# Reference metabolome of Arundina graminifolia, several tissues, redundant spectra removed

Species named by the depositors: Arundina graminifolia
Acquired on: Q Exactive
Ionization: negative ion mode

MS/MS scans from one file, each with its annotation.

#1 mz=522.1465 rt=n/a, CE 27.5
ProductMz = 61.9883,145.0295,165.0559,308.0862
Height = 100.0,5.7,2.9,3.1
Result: Formula only (level 4): ion C20H28NO15-; adduct uncertain.
Annotated peaks: 145.0295 = C9H5O2-

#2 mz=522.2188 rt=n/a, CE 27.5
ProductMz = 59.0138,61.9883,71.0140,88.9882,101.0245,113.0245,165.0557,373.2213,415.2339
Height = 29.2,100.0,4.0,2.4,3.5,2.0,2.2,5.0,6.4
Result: Formula only (level 4): ion C22H36NO13-; adduct uncertain.
Annotated peaks: 59.0138 = C2H3O2-; 71.0140 = C3H3O2-; 415.2339 = C21H35O8-

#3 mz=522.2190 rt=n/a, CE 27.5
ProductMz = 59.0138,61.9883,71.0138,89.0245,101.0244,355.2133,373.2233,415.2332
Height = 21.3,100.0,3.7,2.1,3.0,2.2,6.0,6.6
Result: Level 4: C22H36NO13-.
Annotated peaks: 59.0138 = C2H3O2-; 373.2233 = C19H33O7-

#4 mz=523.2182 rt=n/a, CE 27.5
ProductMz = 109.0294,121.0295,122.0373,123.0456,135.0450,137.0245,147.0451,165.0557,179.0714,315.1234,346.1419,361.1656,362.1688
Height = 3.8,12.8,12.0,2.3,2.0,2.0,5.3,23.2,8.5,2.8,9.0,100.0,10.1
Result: C26H35O11-; most likely C26H36O11 as [M-H]-. No structure assigned. Likely class: Lignan glycosides. Confidence 1.00.
Possible structures for C26H36O11 [M-H]- (probability): COc1cc(CC(CO)C(CO)Cc2ccc(OC3OC(CO)C(O)C(O)C3O)c(OC)c2)ccc1O 24%; Secoisolariciresinol monoglucoside, COc1cc(CC(CO)C(COC2OC(CO)C(O)C(O)C2O)Cc2ccc(O)c(OC)c2)ccc1O 5%; none of these 71%
Annotated peaks: 121.0295 = C7H5O2-; 122.0373 = C7H6O2-•; 147.0451 = C9H7O2-; 165.0557 = C9H9O3-; 179.0714 = C10H11O3-; 361.1656 = C20H25O6-

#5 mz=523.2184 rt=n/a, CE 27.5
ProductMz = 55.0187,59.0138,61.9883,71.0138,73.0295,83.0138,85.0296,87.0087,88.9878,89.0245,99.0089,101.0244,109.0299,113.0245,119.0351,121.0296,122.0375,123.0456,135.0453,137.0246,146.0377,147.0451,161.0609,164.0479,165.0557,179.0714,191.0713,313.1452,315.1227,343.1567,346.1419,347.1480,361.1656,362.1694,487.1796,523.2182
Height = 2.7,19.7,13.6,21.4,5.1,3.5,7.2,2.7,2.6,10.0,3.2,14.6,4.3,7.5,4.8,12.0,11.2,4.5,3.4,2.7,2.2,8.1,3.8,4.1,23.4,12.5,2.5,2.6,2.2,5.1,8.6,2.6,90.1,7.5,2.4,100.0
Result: Composition C26H35O11-; not identified further. Likely class: Lignan glycosides. Confidence 1.00.
Annotated peaks: 59.0138 = C2H3O2-; 71.0138 = C3H3O2-; 73.0295 = C3H5O2-; 85.0296 = C4H5O2-; 89.0245 = C3H5O3-; 101.0244 = C4H5O3-; 109.0299 = C6H5O2-; 113.0245 = C5H5O3-; 119.0351 = C4H7O4-; 121.0296 = C7H5O2-; 122.0375 = C7H6O2-•; 123.0456 = C7H7O2-; 147.0451 = C9H7O2-; 161.0609 = C10H9O2-; 165.0557 = C9H9O3-; 179.0714 = C10H11O3-; 343.1567 = C20H23O5-; 361.1656 = C20H25O6-; 523.2182 = C26H35O11- precursor

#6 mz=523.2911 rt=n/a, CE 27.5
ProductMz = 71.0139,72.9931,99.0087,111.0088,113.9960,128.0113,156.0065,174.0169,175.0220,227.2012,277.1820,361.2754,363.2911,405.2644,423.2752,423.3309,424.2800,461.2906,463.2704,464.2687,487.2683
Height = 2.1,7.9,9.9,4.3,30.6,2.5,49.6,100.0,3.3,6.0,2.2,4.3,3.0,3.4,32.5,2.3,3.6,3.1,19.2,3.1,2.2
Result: Composition C28H43O9-; not identified further. Confidence 0.91.
Annotated peaks: 72.9931 = C2HO3-; 99.0087 = C4H3O3-; 111.0088 = C5H3O3-; 113.9960 = C4H2O4-•; 156.0065 = C6H4O5-•; 174.0169 = C6H6O6-•; 361.2754 = C23H37O3-; 423.2752 = C24H39O6-; 463.2704 = C26H39O7- (loss of C2H4O2)

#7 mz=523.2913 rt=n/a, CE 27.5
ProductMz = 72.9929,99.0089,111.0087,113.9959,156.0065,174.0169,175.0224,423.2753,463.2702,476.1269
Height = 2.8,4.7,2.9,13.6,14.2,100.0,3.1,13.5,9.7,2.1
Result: C28H43O9-; most likely C28H44O9 as [M-H]-. No structure assigned. Confidence 0.79.
Annotated peaks: 99.0089 = C4H3O3-; 113.9959 = C4H2O4-•; 156.0065 = C6H4O5-•; 174.0169 = C6H6O6-•; 423.2753 = C24H39O6-; 463.2702 = C26H39O7- (loss of C2H4O2)

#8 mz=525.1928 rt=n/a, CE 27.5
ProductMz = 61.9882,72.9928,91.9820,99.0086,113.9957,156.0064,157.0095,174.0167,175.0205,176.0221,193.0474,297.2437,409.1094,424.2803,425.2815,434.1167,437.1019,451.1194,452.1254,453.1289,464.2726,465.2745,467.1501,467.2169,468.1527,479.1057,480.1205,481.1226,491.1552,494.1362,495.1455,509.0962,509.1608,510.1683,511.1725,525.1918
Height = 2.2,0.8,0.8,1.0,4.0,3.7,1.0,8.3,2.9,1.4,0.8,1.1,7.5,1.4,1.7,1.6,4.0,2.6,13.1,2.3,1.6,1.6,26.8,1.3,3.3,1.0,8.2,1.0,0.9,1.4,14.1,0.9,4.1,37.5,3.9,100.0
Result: Composition C32H29O7-; not identified further. Confidence 0.97.
Annotated peaks: 113.9957 = C4H2O4-•; 174.0167 = C6H6O6-•; 409.1094 = C26H17O5-; 451.1194 = C28H19O6- (loss of C4H10O); 467.1501 = C29H23O6- (loss of C3H6O); 495.1455 = C30H23O7- (loss of C2H6); 509.1608 = C31H25O7- (loss of CH4); 510.1683 = C31H26O7-•; 525.1918 = C32H29O7- precursor

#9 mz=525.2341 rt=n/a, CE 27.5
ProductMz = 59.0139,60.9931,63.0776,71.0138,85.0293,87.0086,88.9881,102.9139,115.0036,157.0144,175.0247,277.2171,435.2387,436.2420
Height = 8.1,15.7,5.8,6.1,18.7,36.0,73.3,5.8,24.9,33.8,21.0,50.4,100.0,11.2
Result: C26H37O11- fits the precursor and fragments; [M-H]- of C26H38O11. Structure not assigned.
Annotated peaks: 59.0139 = C2H3O2-; 60.9931 = CHO3-; 71.0138 = C3H3O2-; 85.0293 = C4H5O2-; 87.0086 = C3H3O3-; 88.9881 = C2HO4-; 115.0036 = C4H3O4-; 157.0144 = C6H5O5-; 175.0247 = C6H7O6-; 277.2171 = C18H29O2-; 435.2387 = C24H35O7- (loss of C2H2O4)

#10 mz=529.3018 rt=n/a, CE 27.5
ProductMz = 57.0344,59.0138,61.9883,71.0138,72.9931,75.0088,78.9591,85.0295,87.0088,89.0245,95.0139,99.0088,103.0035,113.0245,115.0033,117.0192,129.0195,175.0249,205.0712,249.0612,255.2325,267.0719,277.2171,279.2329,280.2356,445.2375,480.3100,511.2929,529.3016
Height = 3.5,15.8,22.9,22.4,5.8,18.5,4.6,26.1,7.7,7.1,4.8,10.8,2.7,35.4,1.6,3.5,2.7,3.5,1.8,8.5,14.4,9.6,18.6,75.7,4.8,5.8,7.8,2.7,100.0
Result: Composition C27H45O10-; not identified further. Likely class: Fatty Acyls. Confidence 1.00.
Annotated peaks: 57.0344 = C3H5O-; 59.0138 = C2H3O2-; 71.0138 = C3H3O2-; 72.9931 = C2HO3-; 75.0088 = C2H3O3-; 85.0295 = C4H5O2-; 87.0088 = C3H3O3-; 89.0245 = C3H5O3-; 95.0139 = C5H3O2-; 99.0088 = C4H3O3-; 113.0245 = C5H5O3-; 117.0192 = C4H5O4-; 175.0249 = C6H7O6-; 277.2171 = C18H29O2-; 279.2329 = C18H31O2-; 529.3016 = C27H45O10- precursor

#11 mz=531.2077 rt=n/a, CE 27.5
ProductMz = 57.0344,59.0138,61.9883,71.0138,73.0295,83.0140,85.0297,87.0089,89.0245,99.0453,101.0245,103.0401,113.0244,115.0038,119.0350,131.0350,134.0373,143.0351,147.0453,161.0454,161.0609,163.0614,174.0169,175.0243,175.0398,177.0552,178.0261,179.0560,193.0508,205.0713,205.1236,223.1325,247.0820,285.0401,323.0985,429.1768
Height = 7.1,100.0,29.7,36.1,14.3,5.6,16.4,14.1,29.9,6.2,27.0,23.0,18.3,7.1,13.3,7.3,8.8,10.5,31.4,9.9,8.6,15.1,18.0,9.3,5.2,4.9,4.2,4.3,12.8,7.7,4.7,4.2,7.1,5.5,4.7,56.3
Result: Composition C24H35O13-; not identified further. Confidence 0.98.
Annotated peaks: 57.0344 = C3H5O-; 59.0138 = C2H3O2-; 71.0138 = C3H3O2-; 73.0295 = C3H5O2-; 83.0140 = C4H3O2-; 85.0297 = C4H5O2-; 87.0089 = C3H3O3-; 89.0245 = C3H5O3-; 99.0453 = C5H7O2-; 101.0245 = C4H5O3-; 103.0401 = C4H7O3-; 113.0244 = C5H5O3-; 115.0038 = C4H3O4-; 119.0350 = C4H7O4-; 131.0350 = C5H7O4-; 143.0351 = C6H7O4-; 147.0453 = C9H7O2-; 161.0454 = C6H9O5-; 161.0609 = C10H9O2-; 163.0614 = C6H11O5-; 174.0169 = C6H6O6-•; 175.0243 = C6H7O6-; 175.0398 = C10H7O3-; 177.0552 = C10H9O3-; 179.0560 = C6H11O6-; 193.0508 = C10H9O4-; 205.1236 = C13H17O2-; 247.0820 = C10H15O7-; 323.0985 = C12H19O10-; 429.1768 = C20H29O10-

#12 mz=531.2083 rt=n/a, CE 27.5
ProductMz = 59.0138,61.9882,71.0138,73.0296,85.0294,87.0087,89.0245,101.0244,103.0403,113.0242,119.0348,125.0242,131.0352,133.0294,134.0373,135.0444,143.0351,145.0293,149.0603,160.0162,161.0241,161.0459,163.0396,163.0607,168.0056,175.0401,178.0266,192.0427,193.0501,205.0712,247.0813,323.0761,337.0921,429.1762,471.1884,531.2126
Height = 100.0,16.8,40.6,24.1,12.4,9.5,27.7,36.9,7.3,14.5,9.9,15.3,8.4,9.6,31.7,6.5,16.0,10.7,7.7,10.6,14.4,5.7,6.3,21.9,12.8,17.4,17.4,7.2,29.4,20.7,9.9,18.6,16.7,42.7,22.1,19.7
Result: Composition C24H35O13-; not identified further. Confidence 0.98.
Annotated peaks: 59.0138 = C2H3O2-; 71.0138 = C3H3O2-; 73.0296 = C3H5O2-; 85.0294 = C4H5O2-; 87.0087 = C3H3O3-; 89.0245 = C3H5O3-; 101.0244 = C4H5O3-; 103.0403 = C4H7O3-; 113.0242 = C5H5O3-; 119.0348 = C4H7O4-; 125.0242 = C6H5O3-; 131.0352 = C5H7O4-; 133.0294 = C8H5O2-; 134.0373 = C8H6O2-•; 143.0351 = C6H7O4-; 145.0293 = C9H5O2-; 149.0603 = C9H9O2-; 161.0241 = C9H5O3-; 161.0459 = C6H9O5-; 163.0396 = C9H7O3-; 163.0607 = C6H11O5-; 175.0401 = C10H7O3-; 471.1884 = C22H31O11- (loss of C2H4O2); 531.2126 = C24H35O13- precursor

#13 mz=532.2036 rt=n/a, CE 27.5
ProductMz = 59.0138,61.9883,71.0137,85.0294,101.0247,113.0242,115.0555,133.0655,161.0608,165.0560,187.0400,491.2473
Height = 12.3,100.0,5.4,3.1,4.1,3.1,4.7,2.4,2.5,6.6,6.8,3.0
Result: Ion formula probably C23H34NO13-. Confidence 0.58.
Annotated peaks: 59.0138 = C2H3O2-; 71.0137 = C3H3O2-; 101.0247 = C4H5O3-; 115.0555 = C9H7-; 165.0560 = C9H9O3-; 187.0400 = C11H7O3-

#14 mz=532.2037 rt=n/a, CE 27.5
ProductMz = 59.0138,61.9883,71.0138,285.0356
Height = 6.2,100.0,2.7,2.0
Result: Ion formula probably C23H34NO13-. Confidence 0.58.
Annotated peaks: 59.0138 = C2H3O2-

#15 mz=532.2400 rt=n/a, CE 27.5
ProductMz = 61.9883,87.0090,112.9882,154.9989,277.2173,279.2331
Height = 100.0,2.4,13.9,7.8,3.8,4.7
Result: Level 4: C24H38NO12-.
Annotated peaks: 112.9882 = C4HO4-; 279.2331 = C18H31O2-

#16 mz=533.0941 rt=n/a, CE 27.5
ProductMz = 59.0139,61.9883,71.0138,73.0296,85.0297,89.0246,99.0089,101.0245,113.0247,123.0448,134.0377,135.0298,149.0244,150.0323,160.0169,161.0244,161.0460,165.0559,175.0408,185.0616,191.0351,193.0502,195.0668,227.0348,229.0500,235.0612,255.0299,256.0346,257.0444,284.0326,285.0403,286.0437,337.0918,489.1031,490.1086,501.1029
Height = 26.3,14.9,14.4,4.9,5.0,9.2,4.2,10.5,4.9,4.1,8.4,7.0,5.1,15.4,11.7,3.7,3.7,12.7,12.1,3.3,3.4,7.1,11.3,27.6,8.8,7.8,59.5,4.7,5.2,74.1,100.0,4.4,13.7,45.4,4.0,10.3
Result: Composition C24H21O14-; not identified further. Likely class: Flavonoids. Confidence 1.00.
Annotated peaks: 59.0139 = C2H3O2-; 71.0138 = C3H3O2-; 73.0296 = C3H5O2-; 85.0297 = C4H5O2-; 89.0246 = C3H5O3-; 99.0089 = C4H3O3-; 101.0245 = C4H5O3-; 113.0247 = C5H5O3-; 123.0448 = C7H7O2-; 135.0298 = C4H7O5-; 149.0244 = C8H5O3-; 150.0323 = C8H6O3-•; 165.0559 = C9H9O3-; 175.0408 = C10H7O3-; 193.0502 = C10H9O4-; 195.0668 = C10H11O4-; 227.0348 = C13H7O4-; 235.0612 = C12H11O5-; 284.0326 = C15H8O6-•; 285.0403 = C15H9O6-

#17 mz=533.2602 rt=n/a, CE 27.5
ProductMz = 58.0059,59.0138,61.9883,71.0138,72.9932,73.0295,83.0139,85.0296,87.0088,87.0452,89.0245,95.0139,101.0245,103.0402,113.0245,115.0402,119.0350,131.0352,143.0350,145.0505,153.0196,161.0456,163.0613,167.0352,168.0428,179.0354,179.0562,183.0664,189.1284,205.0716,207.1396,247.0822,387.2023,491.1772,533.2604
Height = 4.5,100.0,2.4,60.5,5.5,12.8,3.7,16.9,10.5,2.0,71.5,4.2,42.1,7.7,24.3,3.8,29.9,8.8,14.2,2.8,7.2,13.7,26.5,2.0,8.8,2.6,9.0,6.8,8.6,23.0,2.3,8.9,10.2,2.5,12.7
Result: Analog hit: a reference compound | CC(=CCC(COC1OC(CO)C(O)C(O)C1O)C(C)C(=O)O)CC1CC(C)C(=O)O1 | [M-H]- | delta +88.0524 | +C4H8O2. Ion C25H41O12-, neutral C25H42O12. The scaffold is a hypothesis.
Annotated peaks: 59.0138 = C2H3O2-; 71.0138 = C3H3O2-; 72.9932 = C2HO3-; 73.0295 = C3H5O2-; 83.0139 = C4H3O2-; 85.0296 = C4H5O2-; 87.0088 = C3H3O3-; 89.0245 = C3H5O3-; 95.0139 = C5H3O2-; 101.0245 = C4H5O3-; 113.0245 = C5H5O3-; 119.0350 = C4H7O4-; 131.0352 = C5H7O4-; 143.0350 = C6H7O4-; 161.0456 = C6H9O5-; 183.0664 = C9H11O4-; 533.2604 = C25H41O12- precursor

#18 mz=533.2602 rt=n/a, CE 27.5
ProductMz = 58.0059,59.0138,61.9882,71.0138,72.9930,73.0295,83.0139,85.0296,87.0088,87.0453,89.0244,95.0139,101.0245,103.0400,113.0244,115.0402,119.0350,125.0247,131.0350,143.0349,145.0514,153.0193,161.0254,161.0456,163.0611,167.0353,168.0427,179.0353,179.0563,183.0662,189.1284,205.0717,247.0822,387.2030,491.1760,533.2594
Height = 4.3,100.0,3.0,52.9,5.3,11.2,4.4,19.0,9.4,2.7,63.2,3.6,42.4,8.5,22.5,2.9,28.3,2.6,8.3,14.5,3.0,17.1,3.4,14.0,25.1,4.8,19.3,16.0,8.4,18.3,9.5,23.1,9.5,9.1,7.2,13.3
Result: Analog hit: a known compound | CC(=CCC(COC1OC(CO)C(O)C(O)C1O)C(C)C(=O)O)CC1CC(C)C(=O)O1 | [M-H]- | delta +88.0524 | +C4H8O2. Formula C25H42O12, [M-H]-. The link is tentative.
Annotated peaks: 59.0138 = C2H3O2-; 71.0138 = C3H3O2-; 72.9930 = C2HO3-; 73.0295 = C3H5O2-; 83.0139 = C4H3O2-; 85.0296 = C4H5O2-; 87.0088 = C3H3O3-; 89.0244 = C3H5O3-; 95.0139 = C5H3O2-; 101.0245 = C4H5O3-; 113.0244 = C5H5O3-; 119.0350 = C4H7O4-; 131.0350 = C5H7O4-; 143.0349 = C6H7O4-; 161.0456 = C6H9O5-; 183.0662 = C9H11O4-; 533.2594 = C25H41O12- precursor
